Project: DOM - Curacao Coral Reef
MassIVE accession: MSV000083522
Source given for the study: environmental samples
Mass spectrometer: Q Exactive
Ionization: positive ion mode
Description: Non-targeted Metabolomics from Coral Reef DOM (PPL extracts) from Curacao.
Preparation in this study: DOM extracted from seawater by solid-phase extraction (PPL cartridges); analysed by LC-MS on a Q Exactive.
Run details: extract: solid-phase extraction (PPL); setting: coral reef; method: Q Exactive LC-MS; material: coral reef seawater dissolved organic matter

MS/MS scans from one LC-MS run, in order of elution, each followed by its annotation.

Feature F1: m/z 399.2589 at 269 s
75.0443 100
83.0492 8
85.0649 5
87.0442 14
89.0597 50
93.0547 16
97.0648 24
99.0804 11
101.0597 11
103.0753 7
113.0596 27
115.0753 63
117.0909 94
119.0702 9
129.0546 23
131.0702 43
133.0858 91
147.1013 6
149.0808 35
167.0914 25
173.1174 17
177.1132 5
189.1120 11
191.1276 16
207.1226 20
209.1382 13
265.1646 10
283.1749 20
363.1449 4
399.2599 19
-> C18H39O9+; most likely C18H38O9 as [M+H]+. No structure assigned. Estimated probability 0.97.
Fragment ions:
- m/z 75.0443 C3H7O2+
- m/z 83.0492 C5H7O+
- m/z 85.0649 C5H9O+
- m/z 87.0442 C4H7O2+
- m/z 89.0597 C4H9O2+
- m/z 93.0547 C3H9O3+
- m/z 97.0648 C6H9O+
- m/z 99.0804 C6H11O+
- m/z 101.0597 C5H9O2+
- m/z 103.0753 C5H11O2+
- m/z 113.0596 C6H9O2+
- m/z 115.0753 C6H11O2+
- m/z 117.0909 C6H13O2+
- m/z 119.0702 C5H11O3+
- m/z 129.0546 C6H9O3+
- m/z 131.0702 C6H11O3+
- m/z 133.0858 C6H13O3+
- m/z 147.1013 C7H15O3+
- m/z 149.0808 C6H13O4+
- m/z 167.0914 C6H15O5+
- m/z 173.1174 C9H17O3+
- m/z 189.1120 C9H17O4+
- m/z 191.1276 C9H19O4+
- m/z 207.1226 C9H19O5+ (loss of C9H20O4)
- m/z 209.1382 C9H21O5+ (loss of C9H18O4)
- m/z 265.1646 C12H25O6+ (loss of C6H14O3)
- m/z 283.1749 C12H27O7+ (loss of C6H12O2)
- m/z 399.2599 C18H39O9+ precursor

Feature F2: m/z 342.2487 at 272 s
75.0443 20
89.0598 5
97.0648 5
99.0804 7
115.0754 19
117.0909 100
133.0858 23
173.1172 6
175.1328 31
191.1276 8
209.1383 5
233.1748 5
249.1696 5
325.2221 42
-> C15H36NO7+; most likely C15H32O7 as [M+NH4]+. No structure assigned. Class: Glycerolipids. Estimated probability 1.00.
Fragment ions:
- m/z 75.0443 C3H7O2+
- m/z 89.0598 C4H9O2+
- m/z 97.0648 C6H9O+
- m/z 99.0804 C6H11O+
- m/z 115.0754 C6H11O2+
- m/z 117.0909 C6H13O2+
- m/z 133.0858 C6H13O3+
- m/z 173.1172 C9H17O3+ (loss of C6H19NO4)
- m/z 175.1328 C9H19O3+ (loss of C6H17NO4)
- m/z 209.1383 C9H21O5+ (loss of C6H15NO2)
- m/z 233.1748 C12H25O4+ (loss of C3H11NO3)
- m/z 249.1696 C12H25O5+ (loss of C3H11NO2)
- m/z 325.2221 C15H33O7+ (loss of NH3)

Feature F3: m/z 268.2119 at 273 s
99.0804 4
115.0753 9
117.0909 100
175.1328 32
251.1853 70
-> C12H30NO5+; most likely C12H26O5 as [M+NH4]+. No structure assigned. Estimated probability 0.99.
Fragment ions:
- m/z 99.0804 C6H11O+ (loss of C6H19NO4)
- m/z 115.0753 C6H11O2+ (loss of C6H19NO3)
- m/z 117.0909 C6H13O2+ (loss of C6H17NO3)
- m/z 175.1328 C9H19O3+ (loss of C3H11NO2)
- m/z 251.1853 C12H27O5+ (loss of NH3)
Chance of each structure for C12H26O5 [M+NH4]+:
- 3-[3-[3-(3-hydroxypropoxy)propoxy]propoxy]propan-1-ol, OCCCOCCCOCCCOCCCO, p=0.22
- CC(O)COCC(C)OC(C)COCC(C)O, p=0.10
- CC(O)COC(C)COCC(C)OCC(C)O, p=0.03
- not listed, p=0.65

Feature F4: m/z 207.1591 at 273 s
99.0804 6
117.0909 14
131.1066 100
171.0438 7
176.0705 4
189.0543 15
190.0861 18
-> C10H23O4+; most likely C10H22O4 as [M+H]+. No structure assigned. Estimated probability 0.97.
Fragment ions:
- m/z 99.0804 C6H11O+ (loss of C4H12O3)
- m/z 117.0909 C6H13O2+ (loss of C4H10O2)
- m/z 131.1066 C7H15O2+ (loss of C3H8O2)

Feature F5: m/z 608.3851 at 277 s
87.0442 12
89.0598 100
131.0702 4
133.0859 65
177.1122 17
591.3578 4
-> [M+NH4]+ of C26H54O14. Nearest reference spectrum HO-PEG13-OH, OCCOCCOCCOCCOCCOCCOCCOCCOCCOCCOCCOCCOCCO; the fit is partial, so an isomer is as likely.
Fragment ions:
- m/z 87.0442 C4H7O2+
- m/z 89.0598 C4H9O2+
- m/z 133.0859 C6H13O3+
- m/z 177.1122 C8H17O4+

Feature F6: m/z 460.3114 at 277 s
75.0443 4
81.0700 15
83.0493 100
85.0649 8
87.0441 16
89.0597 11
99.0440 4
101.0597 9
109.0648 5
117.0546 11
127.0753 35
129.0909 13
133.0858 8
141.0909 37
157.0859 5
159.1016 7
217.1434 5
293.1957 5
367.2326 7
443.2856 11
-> C20H46NO10+; most likely C20H42O10 as [M+NH4]+. No structure assigned. Estimated probability 0.91.
Fragment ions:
- m/z 75.0443 C3H7O2+
- m/z 81.0700 C6H9+
- m/z 83.0493 C5H7O+
- m/z 85.0649 C5H9O+
- m/z 87.0441 C4H7O2+
- m/z 89.0597 C4H9O2+
- m/z 99.0440 C5H7O2+
- m/z 101.0597 C5H9O2+
- m/z 109.0648 C7H9O+
- m/z 117.0546 C5H9O3+
- m/z 127.0753 C7H11O2+
- m/z 129.0909 C7H13O2+
- m/z 133.0858 C6H13O3+
- m/z 141.0909 C8H13O2+
- m/z 157.0859 C8H13O3+
- m/z 159.1016 C8H15O3+
- m/z 217.1434 C11H21O4+
- m/z 367.2326 C17H35O8+ (loss of C3H11NO2)
- m/z 443.2856 C20H43O10+ (loss of NH3)
Chance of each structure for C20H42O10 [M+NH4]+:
- CC(O)COCC(COCCOCCOCCO)(COCC(C)O)COCC(C)O (in silico), p=0.10
- 1,2,3,4,5-pentakis(2-methoxyethoxy)pentane, COCCOCC(OCCOC)C(OCCOC)C(COCCOC)OCCOC, p=0.04
- not listed, p=0.86

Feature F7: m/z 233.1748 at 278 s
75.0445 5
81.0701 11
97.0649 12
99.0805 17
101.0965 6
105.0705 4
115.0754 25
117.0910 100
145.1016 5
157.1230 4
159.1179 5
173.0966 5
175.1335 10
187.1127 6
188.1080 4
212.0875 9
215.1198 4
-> Composition C12H25O4+; not identified further. Estimated probability 1.00.
Fragment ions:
- m/z 75.0445 C3H7O2+ (loss of C9H18O2)
- m/z 81.0701 C6H9+ (loss of C6H16O4)
- m/z 97.0649 C6H9O+ (loss of C6H16O3)
- m/z 99.0805 C6H11O+ (loss of C6H14O3)
- m/z 101.0965 C6H13O+ (loss of C6H12O3)
- m/z 105.0705 C8H9+ (loss of C4H16O4)
- m/z 115.0754 C6H11O2+ (loss of C6H14O2)
- m/z 117.0910 C6H13O2+ (loss of C6H12O2)
- m/z 145.1016 C11H13+ (loss of CH12O4)
- m/z 157.1230 C9H17O2+ (loss of C3H8O2)
- m/z 175.1335 C9H19O3+ (loss of C3H6O)

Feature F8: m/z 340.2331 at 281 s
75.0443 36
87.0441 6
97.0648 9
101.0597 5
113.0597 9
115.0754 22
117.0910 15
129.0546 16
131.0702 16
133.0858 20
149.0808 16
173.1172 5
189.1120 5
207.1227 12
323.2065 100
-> C15H34NO7+; most likely C15H30O7 as [M+NH4]+. No structure assigned. Estimated probability 0.99.
Fragment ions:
- m/z 75.0443 C3H7O2+
- m/z 87.0441 C4H7O2+
- m/z 97.0648 C6H9O+
- m/z 101.0597 C5H9O2+
- m/z 113.0597 C6H9O2+
- m/z 115.0754 C6H11O2+
- m/z 117.0910 C6H13O2+
- m/z 129.0546 C6H9O3+
- m/z 131.0702 C6H11O3+
- m/z 133.0858 C6H13O3+
- m/z 149.0808 C6H13O4+ (loss of C9H21NO3)
- m/z 173.1172 C9H17O3+ (loss of C6H17NO4)
- m/z 207.1227 C9H19O5+ (loss of C6H15NO2)
- m/z 323.2065 C15H31O7+ (loss of NH3)

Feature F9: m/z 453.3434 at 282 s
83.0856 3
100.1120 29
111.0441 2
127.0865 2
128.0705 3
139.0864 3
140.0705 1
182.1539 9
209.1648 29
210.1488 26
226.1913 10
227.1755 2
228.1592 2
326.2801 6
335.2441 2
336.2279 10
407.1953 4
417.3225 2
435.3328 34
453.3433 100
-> Composition C24H45N4O4+; not identified further. Class: Lactams. Estimated probability 1.00.
Fragment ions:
- m/z 83.0856 C6H11+
- m/z 100.1120 C6H14N+
- m/z 111.0441 C6H7O2+
- m/z 127.0865 C6H11N2O+
- m/z 128.0705 C6H10NO2+
- m/z 139.0864 C7H11N2O+
- m/z 140.0705 C7H10NO2+
- m/z 182.1539 C11H20NO+
- m/z 209.1648 C12H21N2O+
- m/z 210.1488 C12H20NO2+
- m/z 226.1913 C12H24N3O+
- m/z 227.1755 C12H23N2O2+
- m/z 228.1592 C12H22NO3+
- m/z 326.2801 C18H36N3O2+ (loss of C6H9NO2)
- m/z 335.2441 C18H31N4O2+ (loss of C6H14O2)
- m/z 336.2279 C18H30N3O3+ (loss of C6H15NO)
- m/z 417.3225 C24H41N4O2+ (loss of 2 H2O)
- m/z 435.3328 C24H43N4O3+ (loss of H2O)
- m/z 453.3433 C24H45N4O4+ precursor

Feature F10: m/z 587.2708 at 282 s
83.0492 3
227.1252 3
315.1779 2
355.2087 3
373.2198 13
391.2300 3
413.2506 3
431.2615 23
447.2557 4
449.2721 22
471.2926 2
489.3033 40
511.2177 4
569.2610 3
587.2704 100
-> Unknown.

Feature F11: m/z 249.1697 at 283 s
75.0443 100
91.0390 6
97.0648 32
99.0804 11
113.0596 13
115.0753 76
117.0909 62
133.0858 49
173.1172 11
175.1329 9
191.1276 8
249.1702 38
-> Composition C12H25O5+; not identified further. Estimated probability 1.00.
Fragment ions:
- m/z 75.0443 C3H7O2+ (loss of C9H18O3)
- m/z 91.0390 C3H7O3+ (loss of C9H18O2)
- m/z 97.0648 C6H9O+ (loss of C6H16O4)
- m/z 99.0804 C6H11O+ (loss of C6H14O4)
- m/z 113.0596 C6H9O2+ (loss of C6H16O3)
- m/z 115.0753 C6H11O2+ (loss of C6H14O3)
- m/z 117.0909 C6H13O2+ (loss of C6H12O3)
- m/z 133.0858 C6H13O3+ (loss of C6H12O2)
- m/z 173.1172 C9H17O3+ (loss of C3H8O2)
- m/z 175.1329 C9H19O3+ (loss of C3H6O2)
- m/z 191.1276 C9H19O4+ (loss of C3H6O)
- m/z 249.1702 C12H25O5+ precursor

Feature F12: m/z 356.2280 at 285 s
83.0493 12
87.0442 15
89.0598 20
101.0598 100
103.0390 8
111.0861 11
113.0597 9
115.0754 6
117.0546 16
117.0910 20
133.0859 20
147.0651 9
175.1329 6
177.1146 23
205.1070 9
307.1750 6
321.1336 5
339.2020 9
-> Composition C15H34NO8+; not identified further. Estimated probability 0.98.
Fragment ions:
- m/z 83.0493 C5H7O+
- m/z 87.0442 C4H7O2+
- m/z 89.0598 C4H9O2+
- m/z 101.0598 C5H9O2+
- m/z 103.0390 C4H7O3+
- m/z 113.0597 C6H9O2+
- m/z 115.0754 C6H11O2+
- m/z 117.0546 C5H9O3+
- m/z 117.0910 C6H13O2+
- m/z 133.0859 C6H13O3+
- m/z 147.0651 C6H11O4+
- m/z 175.1329 C9H19O3+ (loss of C6H15NO5)
- m/z 177.1146 C11H15NO+•
- m/z 307.1750 C14H27O7+ (loss of CH7NO)
- m/z 339.2020 C15H31O8+ (loss of NH3)

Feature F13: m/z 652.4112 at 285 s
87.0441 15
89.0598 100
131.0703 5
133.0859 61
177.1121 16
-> Tentative: HO-PEG14-OH (C28H58O15, [M+NH4]+), OCCOCCOCCOCCOCCOCCOCCOCCOCCOCCOCCOCCOCCOCCO, or a close isomer.
Fragment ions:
- m/z 87.0441 C4H7O2+
- m/z 89.0598 C4H9O2+
- m/z 131.0703 C6H11O3+
- m/z 133.0859 C6H13O3+
- m/z 177.1121 C8H17O4+

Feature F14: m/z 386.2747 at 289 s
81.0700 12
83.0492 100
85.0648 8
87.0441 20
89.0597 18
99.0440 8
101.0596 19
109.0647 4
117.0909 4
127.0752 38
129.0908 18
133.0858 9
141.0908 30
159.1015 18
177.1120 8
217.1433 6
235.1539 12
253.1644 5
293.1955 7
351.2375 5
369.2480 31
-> C17H40NO8+; most likely C17H36O8 as [M+NH4]+. No structure assigned. Estimated probability 0.94.
Fragment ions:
- m/z 81.0700 C6H9+
- m/z 83.0492 C5H7O+
- m/z 85.0648 C5H9O+
- m/z 87.0441 C4H7O2+
- m/z 89.0597 C4H9O2+
- m/z 99.0440 C5H7O2+
- m/z 101.0596 C5H9O2+
- m/z 109.0647 C7H9O+
- m/z 117.0909 C6H13O2+
- m/z 127.0752 C7H11O2+
- m/z 129.0908 C7H13O2+
- m/z 133.0858 C6H13O3+
- m/z 141.0908 C8H13O2+
- m/z 159.1015 C8H15O3+
- m/z 177.1120 C8H17O4+
- m/z 253.1644 C11H25O6+ (loss of C6H15NO2)
- m/z 293.1955 C14H29O6+ (loss of C3H11NO2)
- m/z 351.2375 C17H35O7+ (loss of H2O + NH3)
- m/z 369.2480 C17H37O8+ (loss of NH3)
Chance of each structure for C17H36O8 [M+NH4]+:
- pentaerythritol propoxylate (5/4 PO/OH), CC(O)COCC(COCC(C)O)(COCC(C)O)COCC(C)O, p=0.18
- OCCCOCC(COCCCO)(COCCCO)COCCCO, p=0.15
- not listed, p=0.67

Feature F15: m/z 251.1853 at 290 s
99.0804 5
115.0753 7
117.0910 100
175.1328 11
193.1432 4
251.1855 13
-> C12H27O5+; most likely C12H26O5 as [M+H]+. No structure assigned. Estimated probability 1.00.
Fragment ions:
- m/z 99.0804 C6H11O+ (loss of C6H16O4)
- m/z 115.0753 C6H11O2+ (loss of C6H16O3)
- m/z 117.0910 C6H13O2+ (loss of C6H14O3)
- m/z 175.1328 C9H19O3+ (loss of C3H8O2)
- m/z 193.1432 C9H21O4+ (loss of C3H6O)
- m/z 251.1855 C12H27O5+ precursor
Chance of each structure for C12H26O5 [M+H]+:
- CC(O)COCC(C)OC(C)COCC(C)O, p=0.29
- Tetrapropylene glycol, CC(O)COC(C)COC(C)COC(C)CO, p=0.18
- CC(O)COC(C)COCC(C)OCC(C)O, p=0.17
- 1-[2-[2-(2-hydroxypropoxy)propoxy]propoxy]propan-2-ol, CC(O)COCC(C)OCC(C)OCC(C)O, p=0.09
- 3-[3-[3-(3-hydroxypropoxy)propoxy]propoxy]propan-1-ol, OCCCOCCCOCCCOCCCO, p=0.09
- not listed, p=0.18

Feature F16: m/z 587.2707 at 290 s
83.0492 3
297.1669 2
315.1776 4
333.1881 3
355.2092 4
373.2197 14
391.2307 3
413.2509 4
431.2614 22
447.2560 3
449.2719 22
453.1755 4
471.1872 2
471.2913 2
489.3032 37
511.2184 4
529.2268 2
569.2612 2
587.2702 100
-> Unknown.

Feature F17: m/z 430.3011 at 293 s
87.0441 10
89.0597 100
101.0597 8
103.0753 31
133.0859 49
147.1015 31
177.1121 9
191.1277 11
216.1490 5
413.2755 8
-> C19H44NO9+; most likely C19H40O9 as [M+NH4]+. No structure assigned. Class: Organooxygen compounds. Estimated probability 0.97.
Fragment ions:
- m/z 87.0441 C4H7O2+
- m/z 89.0597 C4H9O2+
- m/z 101.0597 C5H9O2+
- m/z 103.0753 C5H11O2+
- m/z 133.0859 C6H13O3+
- m/z 147.1015 C7H15O3+
- m/z 177.1121 C8H17O4+
- m/z 191.1277 C9H19O4+
- m/z 413.2755 C19H41O9+ (loss of NH3)

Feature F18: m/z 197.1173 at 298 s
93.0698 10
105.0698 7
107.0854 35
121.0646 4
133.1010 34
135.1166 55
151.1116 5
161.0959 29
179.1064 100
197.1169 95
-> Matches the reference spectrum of Loliolide. Formula C11H16O3, ion [M+H]+, structure CC1(C)CC(O)CC2(C)OC(=O)C=C12.
Fragment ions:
- m/z 93.0698 C7H9+ (loss of C4H8O3)
- m/z 105.0698 C8H9+ (loss of C3H8O3)
- m/z 107.0854 C8H11+ (loss of C3H6O3)
- m/z 121.0646 C8H9O+ (loss of C3H8O2)
- m/z 133.1010 C10H13+ (loss of CH2O2 + H2O)
- m/z 135.1166 C10H15+ (loss of CH2O3)
- m/z 151.1116 C10H15O+ (loss of CH2O2)
- m/z 161.0959 C11H13O+ (loss of 2 H2O)
- m/z 179.1064 C11H15O2+ (loss of H2O)
- m/z 197.1169 C11H17O3+ precursor
